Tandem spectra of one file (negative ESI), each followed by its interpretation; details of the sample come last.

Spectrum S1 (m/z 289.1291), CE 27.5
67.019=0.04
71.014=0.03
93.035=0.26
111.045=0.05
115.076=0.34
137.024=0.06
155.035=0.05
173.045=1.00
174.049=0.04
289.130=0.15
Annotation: The ion is C13H21O7-. Class: Organooxygen compounds. (p = 1.00).
Peak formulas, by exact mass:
- 67.019 = C4H3O-
- 93.035 = C6H5O-
- 111.045 = C6H7O2-
- 115.076 = C6H11O2-
- 137.024 = C7H5O3-
- 155.035 = C7H7O4-
- 173.045 = C7H9O5-
- 289.130 = C13H21O7- (precursor)

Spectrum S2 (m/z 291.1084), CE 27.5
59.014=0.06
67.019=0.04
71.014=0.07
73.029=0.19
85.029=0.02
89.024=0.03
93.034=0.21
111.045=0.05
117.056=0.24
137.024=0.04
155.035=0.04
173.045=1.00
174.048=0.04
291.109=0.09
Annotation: The ion is C12H19O8-. Class: Organooxygen compounds. (p = 0.99).
Peak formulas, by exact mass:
- 59.014 = C2H3O2-
- 67.019 = C4H3O-
- 71.014 = C3H3O2-
- 73.029 = C3H5O2-
- 93.034 = C6H5O-
- 111.045 = C6H7O2-
- 117.056 = C5H9O3-
- 137.024 = C7H5O3-
- 155.035 = C7H7O4-
- 173.045 = C7H9O5-
- 291.109 = C12H19O8- (precursor)

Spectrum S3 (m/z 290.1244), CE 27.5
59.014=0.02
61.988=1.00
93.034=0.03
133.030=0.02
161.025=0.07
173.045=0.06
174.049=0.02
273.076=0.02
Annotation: Tentative composition C12H20NO7-. (p = 0.82).
Peak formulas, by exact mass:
- 161.025 = C9H5O3-

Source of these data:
Species named by the depositors: Calystegia hederacea
Acquired on: Q Exactive
Dataset: Reference metabolome of Calystegia hederacea, several tissues, redundant spectra removed
